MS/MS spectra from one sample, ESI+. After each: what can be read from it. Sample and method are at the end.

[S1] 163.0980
over 20% | 54.0344 [C3H4N+ loss of C5H7N3], 81.0450 [C4H5N2+ loss of C4H6N2], 82.0528, 122.0717 [C6H8N3+ loss of C2H3N], 123.0795 [C6H9N3+•], 163.0980 [precursor]
5 to 20% | 121.0637 [C6H7N3+•], 136.0878 [C7H10N3+ loss of HCN], 140.0823
up to 5% | 105.0335
Call: Ion formula C8H11N4+; adduct and structure open. It comes off at 625 s.

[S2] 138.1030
over 20% | 58.0293, 98.0714 [C4H8N3+ loss of C3H4], 122.0716 [C6H8N3+ loss of CH4]
5 to 20% | 57.0453 [C2H5N2+ loss of C5H7N], 95.0605 [C5H7N2+ loss of C2H5N], 97.0762 [C5H9N2+ loss of C2H3N], 98.0476, 99.0555, 99.0916 [C5H11N2+ loss of C2HN], 123.0919
Call: Ion formula C7H12N3+; adduct and structure open. It comes off at 628 s.

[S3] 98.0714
over 20% | 54.0344 [C3H4N+ loss of CH4N2], 57.0453 [C2H5N2+ loss of C2H3N], 81.0450 [C4H5N2+ loss of NH3], 98.0714 [precursor]
up to 5% | 59.0609
Call: Ion formula C4H8N3+; adduct and structure open. It comes off at 624 s.

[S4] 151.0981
over 20% | 110.0716 [C5H8N3+ loss of C2H3N], 111.0794, 151.0982 [precursor]
5 to 20% | 67.0295 [C3H3N2+ loss of C4H8N2], 68.0329, 69.0452 [C3H5N2+ loss of C4H6N2], 83.0607 [C4H7N2+ loss of C3H4N2], 109.0767 [C6H9N2+ loss of CH2N2], 124.0872 [C6H10N3+ loss of HCN], 134.0717 [C7H8N3+ loss of NH3]
Call: Ion formula C7H11N4+; adduct and structure open. It comes off at 627 s.

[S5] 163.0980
over 20% | 83.0242, 122.0717 [C6H8N3+ loss of C2H3N], 124.0508, 124.0874 [C6H10N3+ loss of C2HN], 125.0824 [C5H9N4+ loss of C3H2], 148.0873
5 to 20% | 81.0449 [C4H5N2+ loss of C4H6N2], 83.0604 [C4H7N2+ loss of C4H4N2], 107.0605 [C6H7N2+ loss of C2H4N2], 138.1030
Call: Ion formula C8H11N4+; adduct and structure open. It comes off at 627 s.

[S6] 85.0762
over 20% | 68.0499 [C4H6N+ loss of NH3], 85.0762 [precursor]
5 to 20% | 58.0657 [C3H8N+ loss of HCN], 68.8893
up to 5% | 61.9575
Call: Ion C4H9N2+, likely [M+H]+ of C4H8N2; structure open. It comes off at 627 s.

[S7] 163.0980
over 20% | 54.0344 [C3H4N+ loss of C5H7N3], 81.0450 [C4H5N2+ loss of C4H6N2], 82.0528, 122.0717 [C6H8N3+ loss of C2H3N], 123.0795 [C6H9N3+•], 163.0982 [precursor]
5 to 20% | 121.0638, 136.0872 [C7H10N3+ loss of HCN], 140.0823
up to 5% | 80.0372
Call: Ion formula C8H11N4+; adduct and structure open. It comes off at 631 s.

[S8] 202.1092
over 20% | 161.0824 [C8H9N4+ loss of C2H3N], 202.1088 [precursor]
5 to 20% | 120.0559 [C6H6N3+ loss of C4H6N2], 128.1437, 179.0930
up to 5% | 93.0452, 119.0604, 121.0641, 134.0709, 162.0892
Call: Ion formula C10H12N5+; adduct and structure open. It comes off at 626 s.

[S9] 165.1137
over 20% | 125.0826 [C5H9N4+ loss of C3H4]
5 to 20% | 109.0764 [C6H9N2+ loss of C2H4N2], 122.0714 [C6H8N3+ loss of C2H5N], 124.0872 [C6H10N3+ loss of C2H3N], 149.0822 [C7H9N4+ loss of CH4], 150.1028
up to 5% | 59.0609 [C2H7N2+ loss of C6H6N2], 111.0920, 126.0863, 126.1030 [C6H12N3+ loss of C2HN]
Call: Ion formula C8H13N4+; adduct and structure open. It comes off at 630 s.

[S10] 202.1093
over 20% | 161.0824 [C8H9N4+ loss of C2H3N], 202.1091 [precursor]
5 to 20% | 120.0561 [C6H6N3+ loss of C4H6N2], 128.1435, 134.0714 [C7H8N3+ loss of C3H4N2], 162.0891, 179.0930
up to 5% | 93.0448 [C5H5N2+ loss of C5H7N3], 121.0635, 124.0876
Call: Ion formula C10H12N5+; adduct and structure open. It comes off at 631 s.

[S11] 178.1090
over 20% | 95.0605 [C5H7N2+ loss of C3H5N3], 136.0872 [C7H10N3+ loss of CH2N2], 137.0826 [C6H9N4+ loss of C2H3N], 161.0822 [C8H9N4+ loss of NH3], 178.1088 [precursor]
5 to 20% | 96.0557 [C4H6N3+ loss of C4H6N2], 97.0400, 110.0715 [C5H8N3+ loss of C3H4N2], 120.0559 [C6H6N3+ loss of C2H6N2], 151.0984 [C7H11N4+ loss of HCN]
Call: Ion formula C8H12N5+; adduct and structure open. It comes off at 630 s.

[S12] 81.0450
over 20% | 54.0344 [C3H4N+ loss of HCN], 81.0450 [precursor]
5 to 20% | 55.0377
up to 5% | 53.9979, 67.0418, 73.9570
Call: Ion formula C4H5N2+; adduct and structure open. May be an in-source fragment. It comes off at 623 s.

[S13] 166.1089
over 20% | 83.0243, 124.0873 [C6H10N3+ loss of CH2N2], 125.0825 [C5H9N4+ loss of C2H3N], 166.1093 [precursor]
5 to 20% | 83.0605 [C4H7N2+ loss of C3H5N3], 107.0604 [C6H7N2+ loss of CH5N3], 124.0510, 148.0873, 149.0824 [C7H9N4+ loss of NH3], 150.1026
Call: Ion formula C7H12N5+; adduct and structure open. It comes off at 629 s.

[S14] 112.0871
over 20% | 112.0872 [precursor]
5 to 20% | 70.0655 [C4H8N+ loss of CH2N2], 71.0607 [C3H7N2+ loss of C2H3N], 85.0762 [C4H9N2+ loss of HCN], 95.0606 [C5H7N2+ loss of NH3]
up to 5% | 54.0345 [C3H4N+ loss of C2H6N2], 68.0497 [C4H6N+ loss of CH4N2], 88.0045, 94.0648, 110.0711
Call: Ion formula C5H10N3+; adduct and structure open. It comes off at 628 s.

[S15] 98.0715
over 20% | 54.0344 [C3H4N+ loss of CH4N2], 57.0453 [C2H5N2+ loss of C2H3N], 81.0450 [C4H5N2+ loss of NH3], 98.0715 [precursor]
5 to 20% | 82.0484, 82.0653
up to 5% | 71.0608
Call: Ion formula C4H8N3+; adduct and structure open. It comes off at 630 s.

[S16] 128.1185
over 20% | 111.0920 [C6H11N2+ loss of NH3]
5 to 20% | 59.0610 [C2H7N2+ loss of C4H7N], 60.0449, 70.0655 [C4H8N+ loss of C2H6N2], 128.1184 [precursor]
up to 5% | 83.0604 [C4H7N2+ loss of C2H7N], 85.0765, 86.0598
Call: Ion formula C6H14N3+; adduct and structure open. It comes off at 626 s.
Structure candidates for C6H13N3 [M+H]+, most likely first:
- 2-(2-methyl-4,5-dihydroimidazol-1-yl)ethanamine, CC1=NCCN1CCN: 10%
- other: 90%

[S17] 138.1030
over 20% | 56.0500 [C3H6N+ loss of C4H6N2], 96.0558 [C4H6N3+ loss of C3H6], 97.0763 [C5H9N2+ loss of C2H3N], 98.0715 [C4H8N3+ loss of C3H4], 138.1029 [precursor]
5 to 20% | 55.0297 [C2H3N2+ loss of C5H9N], 81.0451 [C4H5N2+ loss of C3H7N], 95.0605 [C5H7N2+ loss of C2H5N], 98.0476, 121.0763 [C7H9N2+ loss of NH3]
Call: Ion formula C7H12N3+; adduct and structure open. It comes off at 628 s.

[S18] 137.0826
over 20% | 56.0501 [C3H6N+ loss of C3H3N3], 81.0451 [C4H5N2+ loss of C2H4N2], 98.0476, 98.0714 [C4H8N3+ loss of C2HN], 122.0717
5 to 20% | 57.0452 [C2H5N2+ loss of C4H4N2], 58.0293, 95.0605 [C5H7N2+ loss of CH2N2], 97.0761 [C5H9N2+ loss of CN2], 121.0766
Call: Ion formula C6H9N4+; adduct and structure open. It comes off at 626 s.

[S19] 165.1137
over 20% | 124.0873 [C6H10N3+ loss of C2H3N], 125.0826 [C5H9N4+ loss of C3H4]
5 to 20% | 149.0824 [C7H9N4+ loss of CH4], 150.1028
up to 5% | 59.0609, 109.0763 [C6H9N2+ loss of C2H4N2], 111.0920, 122.0716, 126.0863, 126.1027
Call: Ion formula C8H13N4+; adduct and structure open. It comes off at 630 s.

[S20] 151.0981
over 20% | 95.0608 [C5H7N2+ loss of C2H4N2], 111.0919 [C6H11N2+ loss of CN2], 112.0508, 112.0872 [C5H10N3+ loss of C2HN], 136.0873
5 to 20% | 70.0405, 70.0656 [C4H8N+ loss of C3H3N3], 110.0714 [C5H8N3+ loss of C2H3N], 111.0667 [C4H7N4+ loss of C3H4], 111.0796
Call: Ion formula C7H11N4+; adduct and structure open. It comes off at 630 s.

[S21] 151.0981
over 20% | 111.0919 [C6H11N2+ loss of CN2], 112.0508, 112.0873 [C5H10N3+ loss of C2HN], 136.0876
5 to 20% | 70.0655 [C4H8N+ loss of C3H3N3], 71.0609 [C3H7N2+ loss of C4H4N2], 85.0399, 95.0604 [C5H7N2+ loss of C2H4N2], 111.0667 [C4H7N4+ loss of C3H4], 111.0798
Call: Ion formula C7H11N4+; adduct and structure open. It comes off at 629 s.

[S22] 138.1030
over 20% | 58.0293, 98.0715 [C4H8N3+ loss of C3H4], 99.0556, 122.0716 [C6H8N3+ loss of CH4]
5 to 20% | 81.0452 [C4H5N2+ loss of C3H7N], 82.0653 [C5H8N+ loss of C2H4N2], 95.0608 [C5H7N2+ loss of C2H5N], 97.0760 [C5H9N2+ loss of C2H3N], 98.0476, 123.0920
Call: Ion formula C7H12N3+; adduct and structure open. It comes off at 623 s.

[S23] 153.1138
over 20% | 95.0605 [C5H7N2+ loss of C2H6N2], 111.0918 [C6H11N2+ loss of CH2N2], 112.0509, 112.0872 [C5H10N3+ loss of C2H3N], 136.0873 [C7H10N3+ loss of NH3], 153.1137 [precursor]
5 to 20% | 71.0606 [C3H7N2+ loss of C4H6N2], 85.0398, 110.0717 [C5H8N3+ loss of C2H5N], 111.0668 [C4H7N4+ loss of C3H6]
Call: Ion formula C7H13N4+; adduct and structure open. It comes off at 623 s.

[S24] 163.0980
over 20% | 83.0243, 122.0715 [C6H8N3+ loss of C2H3N], 124.0510, 124.0875 [C6H10N3+ loss of C2HN], 125.0827 [C5H9N4+ loss of C3H2], 148.0873
5 to 20% | 83.0606 [C4H7N2+ loss of C4H4N2], 107.0606 [C6H7N2+ loss of C2H4N2], 123.0920 [C7H11N2+ loss of CN2], 149.0822 [C7H9N4+ loss of CH2]
Call: Ion formula C8H11N4+; adduct and structure open. It comes off at 628 s.

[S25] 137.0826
over 20% | 55.0296 [C2H3N2+ loss of C4H6N2], 55.0422, 56.0501 [C3H6N+ loss of C3H3N3], 95.0608 [C5H7N2+ loss of CH2N2], 96.0558 [C4H6N3+ loss of C2H3N], 137.0828 [precursor]
5 to 20% | 69.0451 [C3H5N2+ loss of C3H4N2], 79.0292 [C4H3N2+ loss of C2H6N2], 109.0763, 110.0719 [C5H8N3+ loss of HCN]
Call: Ion formula C6H9N4+; adduct and structure open. It comes off at 626 s.

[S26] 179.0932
over 20% | 137.0826 [C6H9N4+ loss of C2H2O]
5 to 20% | 95.0605 [C5H7N2+ loss of C3H4N2O], 96.0557 [C4H6N3+ loss of C4H5NO], 97.0397 [C4H5N2O+ loss of C4H6N2], 110.0715 [C5H8N3+ loss of C3H3NO], 122.0716 [C6H8N3+ loss of C2H3NO], 136.0877 [C7H10N3+ loss of HNCO], 138.1032, 161.0825 [C8H9N4+ loss of H2O], 179.0934 [precursor]
Call: Ion formula C8H11N4O+; adduct and structure open. It comes off at 624 s.

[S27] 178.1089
over 20% | 95.0605 [C5H7N2+ loss of C3H5N3], 110.0717 [C5H8N3+ loss of C3H4N2], 136.0875 [C7H10N3+ loss of CH2N2], 137.0827 [C6H9N4+ loss of C2H3N], 161.0824 [C8H9N4+ loss of NH3], 178.1089 [precursor]
5 to 20% | 68.0499 [C4H6N+ loss of C4H6N4], 96.0558 [C4H6N3+ loss of C4H6N2], 97.0400, 97.0761 [C5H9N2+ loss of C3H3N3]
Call: Ion formula C8H12N5+; adduct and structure open. It comes off at 625 s.

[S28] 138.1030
over 20% | 56.0501 [C3H6N+ loss of C4H6N2], 81.0449 [C4H5N2+ loss of C3H7N], 97.0761 [C5H9N2+ loss of C2H3N], 98.0474, 98.0714 [C4H8N3+ loss of C3H4], 121.0763 [C7H9N2+ loss of NH3], 122.0717 [C6H8N3+ loss of CH4], 138.1031 [precursor]
5 to 20% | 58.0293, 82.0653 [C5H8N+ loss of C2H4N2]
Call: Ion formula C7H12N3+; adduct and structure open. It comes off at 623 s.

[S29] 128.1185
over 20% | 70.0655 [C4H8N+ loss of C2H6N2], 111.0920 [C6H11N2+ loss of NH3]
5 to 20% | 59.0609 [C2H7N2+ loss of C4H7N], 60.0449, 83.0607 [C4H7N2+ loss of C2H7N], 128.1186 [precursor]
up to 5% | 84.0810, 85.0763
Call: Ion formula C6H14N3+; adduct and structure open. It comes off at 632 s.
Structure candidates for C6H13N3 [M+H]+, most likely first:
- 2-(2-methyl-4,5-dihydroimidazol-1-yl)ethanamine, CC1=NCCN1CCN: 10%
- other: 90%

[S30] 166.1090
over 20% | 124.0873 [C6H10N3+ loss of CH2N2], 125.0826 [C5H9N4+ loss of C2H3N], 166.1093 [precursor]
5 to 20% | 67.0296 [C3H3N2+ loss of C4H9N3], 83.0240, 83.0606 [C4H7N2+ loss of C3H5N3], 148.0872, 149.0825 [C7H9N4+ loss of NH3], 150.1032
up to 5% | 107.0605 [C6H7N2+ loss of CH5N3]
Call: Ion formula C7H12N5+; adduct and structure open. It comes off at 623 s.

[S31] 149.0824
over 20% | 67.0295 [C3H3N2+ loss of C4H6N2]
5 to 20% | 108.0684 [C6H8N2+•], 122.0716 [C6H8N3+ loss of HCN], 149.0824 [precursor]
up to 5% | 68.0497, 107.0603, 140.0825
Call: Ion formula C7H9N4+; adduct and structure open. It comes off at 624 s.

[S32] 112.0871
over 20% | 112.0871 [precursor]
5 to 20% | 70.0657 [C4H8N+ loss of CH2N2], 71.0606 [C3H7N2+ loss of C2H3N], 71.0644, 80.9816, 85.0762 [C4H9N2+ loss of HCN]
Call: Ion formula C5H10N3+; adduct and structure open. It comes off at 623 s.

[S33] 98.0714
over 20% | 54.0344 [C3H4N+ loss of CH4N2], 57.0453 [C2H5N2+ loss of C2H3N], 81.0450 [C4H5N2+ loss of NH3], 98.0714 [precursor]
5 to 20% | 82.0483, 82.0653
up to 5% | 56.0500, 58.0657, 71.0608
Call: Ion formula C4H8N3+; adduct and structure open. It comes off at 624 s.

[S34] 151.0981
over 20% | 111.0919 [C6H11N2+ loss of CN2], 112.0508, 112.0873 [C5H10N3+ loss of C2HN], 136.0873
5 to 20% | 70.0656 [C4H8N+ loss of C3H3N3], 71.0606 [C3H7N2+ loss of C4H4N2], 85.0400, 95.0605 [C5H7N2+ loss of C2H4N2], 110.0717 [C5H8N3+ loss of C2H3N], 111.0668 [C4H7N4+ loss of C3H4]
Call: Ion formula C7H11N4+; adduct and structure open. It comes off at 625 s.

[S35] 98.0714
over 20% | 54.0344 [C3H4N+ loss of CH4N2], 57.0453 [C2H5N2+ loss of C2H3N], 81.0450 [C4H5N2+ loss of NH3], 98.0714 [precursor]
5 to 20% | 82.0830, 89.8694
up to 5% | 87.9959
Call: Ion formula C4H8N3+; adduct and structure open. It comes off at 629 s.

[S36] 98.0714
over 20% | 54.0344 [C3H4N+ loss of CH4N2], 57.0453 [C2H5N2+ loss of C2H3N], 81.0450 [C4H5N2+ loss of NH3], 98.0715 [precursor]
5 to 20% | 82.0483, 82.0653
up to 5% | 71.0608
Call: Ion formula C4H8N3+; adduct and structure open. It comes off at 628 s.

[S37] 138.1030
over 20% | 56.0500 [C3H6N+ loss of C4H6N2], 96.0556 [C4H6N3+ loss of C3H6], 97.0764 [C5H9N2+ loss of C2H3N], 98.0713 [C4H8N3+ loss of C3H4], 138.1028 [precursor]
5 to 20% | 55.0297 [C2H3N2+ loss of C5H9N], 81.0450 [C4H5N2+ loss of C3H7N], 98.0478, 121.0762 [C7H9N2+ loss of NH3], 122.0716 [C6H8N3+ loss of CH4]
Call: Ion formula C7H12N3+; adduct and structure open. It comes off at 623 s.

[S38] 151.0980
over 20% | 110.0717 [C5H8N3+ loss of C2H3N], 111.0794, 151.0982 [precursor]
5 to 20% | 69.0450 [C3H5N2+ loss of C4H6N2], 81.0452 [C4H5N2+ loss of C3H6N2], 83.0606 [C4H7N2+ loss of C3H4N2], 109.0761 [C6H9N2+ loss of CH2N2], 122.0715 [C6H8N3+ loss of CH3N], 124.0874 [C6H10N3+ loss of HCN], 134.0718 [C7H8N3+ loss of NH3]
Call: Ion formula C7H11N4+; adduct and structure open. It comes off at 632 s.

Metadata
Sample origin: Homo sapiens
Instrument: Q Exactive
Study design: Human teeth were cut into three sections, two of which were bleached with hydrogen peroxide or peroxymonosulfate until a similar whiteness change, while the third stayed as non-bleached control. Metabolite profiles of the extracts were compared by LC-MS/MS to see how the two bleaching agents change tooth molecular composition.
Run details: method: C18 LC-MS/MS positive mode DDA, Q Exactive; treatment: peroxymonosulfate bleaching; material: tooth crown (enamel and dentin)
Title: phase 3 300 human teeth samples
